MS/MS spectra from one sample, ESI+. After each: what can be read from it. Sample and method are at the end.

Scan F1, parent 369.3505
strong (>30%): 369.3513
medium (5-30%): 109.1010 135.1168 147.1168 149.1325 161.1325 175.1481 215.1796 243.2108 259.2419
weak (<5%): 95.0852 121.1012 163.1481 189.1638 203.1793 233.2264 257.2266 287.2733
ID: Fragments: 175.1481 C13H19+, 161.1325 C12H17+, 147.1168 C11H15+, 135.1168 C10H15+. The ion is C27H45+. Class: Steroids and steroid derivatives. Retention 29.7 min.

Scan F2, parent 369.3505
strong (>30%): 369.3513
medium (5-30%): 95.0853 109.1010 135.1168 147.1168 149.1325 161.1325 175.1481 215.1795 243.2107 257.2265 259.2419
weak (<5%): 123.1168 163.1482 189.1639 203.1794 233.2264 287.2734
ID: Main product ions: 175.1481 C13H19+, 161.1325 C12H17+, 147.1168 C11H15+, 135.1168 C10H15+. The ion is C27H45+. Class: Steroids and steroid derivatives. Retention 29.0 min.

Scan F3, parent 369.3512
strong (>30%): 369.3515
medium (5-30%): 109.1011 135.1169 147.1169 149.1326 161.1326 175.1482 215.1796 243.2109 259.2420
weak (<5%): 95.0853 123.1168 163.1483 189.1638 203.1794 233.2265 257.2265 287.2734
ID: Peaks explained: 161.1326 C12H17+, 147.1169 C11H15+, 135.1169 C10H15+. The ion is C27H45+. Class: Steroids and steroid derivatives. Retention 30.0 min.

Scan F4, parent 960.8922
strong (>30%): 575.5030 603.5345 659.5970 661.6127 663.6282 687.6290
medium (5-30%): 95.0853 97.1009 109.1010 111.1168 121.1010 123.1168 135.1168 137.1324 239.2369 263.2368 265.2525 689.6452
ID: Fragments: 687.6290 C45H83O4+, 663.6282 C43H83O4+, 603.5345 C39H71O4+, 575.5030 C37H67O4+. Lipid: TG 58:2 (C61H114O6, [M+NH4]+). Retention 30.1 min.

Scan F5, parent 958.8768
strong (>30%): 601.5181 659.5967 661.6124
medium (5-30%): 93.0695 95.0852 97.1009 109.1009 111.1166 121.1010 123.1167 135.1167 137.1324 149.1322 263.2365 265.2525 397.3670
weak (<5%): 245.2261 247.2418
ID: Assigned ions: 661.6124 C43H81O4+, 601.5181 C39H69O4+. [M+NH4]+ of TG 58:3, C61H112O6 (rule-based lipid annotation). Retention 29.3 min.

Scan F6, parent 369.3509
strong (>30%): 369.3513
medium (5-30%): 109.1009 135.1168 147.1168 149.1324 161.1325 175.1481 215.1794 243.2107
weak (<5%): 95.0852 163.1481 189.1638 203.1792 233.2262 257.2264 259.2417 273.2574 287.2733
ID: Fragments: 175.1481 C13H19+, 161.1325 C12H17+, 147.1168 C11H15+, 135.1168 C10H15+. The ion is C27H45+. Class: Steroids and steroid derivatives. Retention 30.1 min.

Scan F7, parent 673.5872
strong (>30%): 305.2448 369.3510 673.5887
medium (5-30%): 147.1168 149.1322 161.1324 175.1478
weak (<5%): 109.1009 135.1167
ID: Fragments: 369.3510 C27H45+, 305.2448 C18H34NaO2+, 161.1324 C12H17+, 147.1168 C11H15+. Likely formula C45H78O2 ([M+Na]+, ion C45H78NaO2+). Class: Steroids and steroid derivatives. Retention 29.2 min.

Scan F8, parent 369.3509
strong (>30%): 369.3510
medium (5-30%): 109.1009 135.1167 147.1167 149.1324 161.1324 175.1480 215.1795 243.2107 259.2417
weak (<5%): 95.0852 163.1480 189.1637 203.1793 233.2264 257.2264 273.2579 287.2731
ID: Fragment formulas: 175.1480 C13H19+, 161.1324 C12H17+, 147.1167 C11H15+, 135.1167 C10H15+. The ion is C27H45+. Class: Steroids and steroid derivatives. Retention 30.5 min.

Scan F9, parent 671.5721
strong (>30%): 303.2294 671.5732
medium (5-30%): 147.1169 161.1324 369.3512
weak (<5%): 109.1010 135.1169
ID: Level 3: C45H76O2 | [M+Na]+ | CE 18:2 or isomer. Class: cholesteryl ester. Retention 29.4 min.

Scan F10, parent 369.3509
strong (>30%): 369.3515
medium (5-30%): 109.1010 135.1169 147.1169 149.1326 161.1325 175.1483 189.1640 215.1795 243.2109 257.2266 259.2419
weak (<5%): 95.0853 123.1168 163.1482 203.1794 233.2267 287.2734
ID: Peaks explained: 161.1325 C12H17+, 149.1326 C11H17+, 147.1169 C11H15+, 135.1169 C10H15+. The ion is C27H45+. Class: Steroids and steroid derivatives. Retention 30.7 min.

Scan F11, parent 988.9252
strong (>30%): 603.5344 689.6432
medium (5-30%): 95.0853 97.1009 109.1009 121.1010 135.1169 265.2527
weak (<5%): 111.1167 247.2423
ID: Fragments: 689.6432 C45H85O4+, 603.5344 C39H71O4+. [M+NH4]+ of TG 60:2, C63H118O6 (rule-based lipid annotation). Sum composition; the individual chains are not resolved. Retention 30.7 min.

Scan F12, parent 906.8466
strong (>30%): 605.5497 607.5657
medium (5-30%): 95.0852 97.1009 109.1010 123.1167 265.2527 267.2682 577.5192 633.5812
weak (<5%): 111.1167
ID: Fragments: 607.5657 C39H75O4+, 605.5497 C39H73O4+. [M+NH4]+ of TG 54:1, C57H108O6 (rule-based lipid annotation). Retention 29.2 min.

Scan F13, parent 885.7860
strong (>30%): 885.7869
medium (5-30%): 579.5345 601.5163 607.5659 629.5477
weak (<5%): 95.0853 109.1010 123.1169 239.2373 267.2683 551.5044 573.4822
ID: Peaks explained: 629.5477 C39H74NaO4+, 607.5659 C39H75O4+, 601.5163 C37H70NaO4+, 579.5345 C37H71O4+, 551.5044 C35H67O4+, 95.0853 C7H11+. Likely formula C55H106O6 ([M+Na]+, ion C55H106NaO6+). Class: Glycerolipids. Retention 29.3 min.

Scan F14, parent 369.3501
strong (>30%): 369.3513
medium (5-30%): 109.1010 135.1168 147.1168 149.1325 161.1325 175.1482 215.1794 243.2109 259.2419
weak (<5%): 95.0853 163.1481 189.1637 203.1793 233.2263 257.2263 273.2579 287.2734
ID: Main product ions: 161.1325 C12H17+, 147.1168 C11H15+, 135.1168 C10H15+. The ion is C27H45+. Class: Steroids and steroid derivatives. Retention 29.1 min.

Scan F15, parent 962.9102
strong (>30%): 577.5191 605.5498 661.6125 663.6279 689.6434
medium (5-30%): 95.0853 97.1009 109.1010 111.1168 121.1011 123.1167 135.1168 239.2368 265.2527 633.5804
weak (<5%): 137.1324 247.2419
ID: Assigned ions: 663.6279 C43H83O4+, 577.5191 C37H69O4+. [M+NH4]+ of TG 58:1, C61H116O6 (rule-based lipid annotation). Retention 30.7 min.

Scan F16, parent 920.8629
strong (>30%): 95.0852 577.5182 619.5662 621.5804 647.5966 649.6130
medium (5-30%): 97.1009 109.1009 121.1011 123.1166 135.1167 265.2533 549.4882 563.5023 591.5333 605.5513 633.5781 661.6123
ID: Peaks explained: 647.5966 C42H79O4+, 621.5804 C40H77O4+. Lipid: TG 55:1 (C58H110O6, [M+NH4]+). Retention 29.6 min.

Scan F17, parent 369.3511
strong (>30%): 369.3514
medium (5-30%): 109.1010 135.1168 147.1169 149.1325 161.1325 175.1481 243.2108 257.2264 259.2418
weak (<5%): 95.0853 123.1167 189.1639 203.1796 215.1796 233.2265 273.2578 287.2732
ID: Fragments: 175.1481 C13H19+, 161.1325 C12H17+, 149.1325 C11H17+, 147.1169 C11H15+, 135.1168 C10H15+, 109.1010 C8H13+. The ion is C27H45+. Class: Steroids and steroid derivatives. Retention 30.4 min.

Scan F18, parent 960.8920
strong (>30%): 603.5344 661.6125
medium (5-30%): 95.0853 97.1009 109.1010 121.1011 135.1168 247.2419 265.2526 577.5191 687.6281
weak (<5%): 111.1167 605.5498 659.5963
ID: Fragments: 661.6125 C43H81O4+, 603.5344 C39H71O4+, 265.2526 C18H33O+, 109.1010 C8H13+, 97.1009 C7H13+, 95.0853 C7H11+. triacylglycerol; TG 58:2; C61H114O6; [M+NH4]+. Only the total of carbons and double bonds is known. Retention 29.9 min.

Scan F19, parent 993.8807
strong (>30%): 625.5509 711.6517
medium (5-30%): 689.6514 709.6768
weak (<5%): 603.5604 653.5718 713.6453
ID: Tentative composition C63H118NaO6+. Retention 30.8 min.

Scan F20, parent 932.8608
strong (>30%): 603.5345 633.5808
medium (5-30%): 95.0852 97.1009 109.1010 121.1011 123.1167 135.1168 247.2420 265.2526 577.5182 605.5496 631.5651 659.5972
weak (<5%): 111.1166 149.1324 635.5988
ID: triacylglycerol; TG 56:2; C59H110O6; [M+NH4]+. Only the total of carbons and double bonds is known. Retention 29.2 min.

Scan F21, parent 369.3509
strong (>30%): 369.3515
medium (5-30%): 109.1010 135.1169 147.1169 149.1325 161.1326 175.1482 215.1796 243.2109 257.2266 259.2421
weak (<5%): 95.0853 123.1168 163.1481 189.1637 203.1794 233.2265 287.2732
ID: Fragments: 161.1326 C12H17+, 147.1169 C11H15+, 135.1169 C10H15+. The ion is C27H45+. Class: Steroids and steroid derivatives. Retention 30.9 min.

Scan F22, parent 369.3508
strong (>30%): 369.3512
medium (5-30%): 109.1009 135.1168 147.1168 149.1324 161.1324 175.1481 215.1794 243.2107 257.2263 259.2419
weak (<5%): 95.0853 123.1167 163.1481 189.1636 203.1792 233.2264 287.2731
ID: Fragments: 175.1481 C13H19+, 161.1324 C12H17+, 149.1324 C11H17+, 147.1168 C11H15+, 135.1168 C10H15+, 109.1009 C8H13+. The ion is C27H45+. Class: Steroids and steroid derivatives. Retention 29.5 min.

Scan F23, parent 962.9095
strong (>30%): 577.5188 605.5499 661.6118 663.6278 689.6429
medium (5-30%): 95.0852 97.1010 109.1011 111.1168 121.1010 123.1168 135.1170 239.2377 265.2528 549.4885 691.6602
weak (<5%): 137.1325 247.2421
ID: Peaks explained: 689.6429 C45H85O4+, 663.6278 C43H83O4+, 661.6118 C43H81O4+, 577.5188 C37H69O4+. triacylglycerol; TG 58:1; C61H116O6; [M+NH4]+. Retention 30.9 min.

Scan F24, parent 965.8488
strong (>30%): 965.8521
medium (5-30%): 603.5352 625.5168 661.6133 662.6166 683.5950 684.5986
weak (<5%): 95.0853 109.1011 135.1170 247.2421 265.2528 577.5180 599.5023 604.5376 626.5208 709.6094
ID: Fragments: 661.6133 C43H81O4+, 625.5168 C39H70NaO4+, 603.5352 C39H71O4+, 265.2528 C18H33O+. Tentative composition C61H114NaO6+. Retention 29.9 min.

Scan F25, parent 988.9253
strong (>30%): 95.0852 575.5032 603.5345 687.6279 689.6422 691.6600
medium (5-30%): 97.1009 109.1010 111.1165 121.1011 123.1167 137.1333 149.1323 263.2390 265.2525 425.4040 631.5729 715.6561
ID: [M+NH4]+ of TG 60:2, C63H118O6 (rule-based lipid annotation). Retention 30.9 min.

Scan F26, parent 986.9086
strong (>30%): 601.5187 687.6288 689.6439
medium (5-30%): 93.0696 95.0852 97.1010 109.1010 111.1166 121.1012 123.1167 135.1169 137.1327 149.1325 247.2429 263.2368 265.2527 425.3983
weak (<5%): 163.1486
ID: Assigned ions: 689.6439 C45H85O4+, 687.6288 C45H83O4+, 601.5187 C39H69O4+, 263.2368 C18H31O+, 109.1010 C8H13+, 95.0852 C7H11+. Level 3: TG 60:3 | C63H116O6 | [M+NH4]+. Retention 30.0 min.

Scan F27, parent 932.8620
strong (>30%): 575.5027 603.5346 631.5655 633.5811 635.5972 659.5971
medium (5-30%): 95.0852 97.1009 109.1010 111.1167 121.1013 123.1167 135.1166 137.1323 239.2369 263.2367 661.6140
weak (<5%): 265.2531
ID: Main product ions: 635.5972 C41H79O4+, 575.5027 C37H67O4+. Level 3: TG 56:2 | C59H110O6 | [M+NH4]+. Retention 29.4 min.

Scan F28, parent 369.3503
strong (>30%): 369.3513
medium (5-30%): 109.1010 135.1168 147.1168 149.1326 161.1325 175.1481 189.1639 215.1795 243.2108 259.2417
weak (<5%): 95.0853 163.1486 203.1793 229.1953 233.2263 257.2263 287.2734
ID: Fragment formulas: 243.2108 C18H27+, 175.1481 C13H19+, 161.1325 C12H17+, 149.1326 C11H17+, 147.1168 C11H15+, 135.1168 C10H15+. The ion is C27H45+. Class: Steroids and steroid derivatives. Retention 29.3 min.

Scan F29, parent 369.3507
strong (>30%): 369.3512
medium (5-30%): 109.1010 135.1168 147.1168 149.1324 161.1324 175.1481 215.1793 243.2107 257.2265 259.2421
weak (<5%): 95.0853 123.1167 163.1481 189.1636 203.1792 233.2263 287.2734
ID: Assigned ions: 161.1324 C12H17+, 147.1168 C11H15+. The ion is C27H45+. Class: Steroids and steroid derivatives. Retention 29.8 min.

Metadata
Organism or sample type: Homo sapiens
Mass spectrometer: LTQ Velos ETD
Sample: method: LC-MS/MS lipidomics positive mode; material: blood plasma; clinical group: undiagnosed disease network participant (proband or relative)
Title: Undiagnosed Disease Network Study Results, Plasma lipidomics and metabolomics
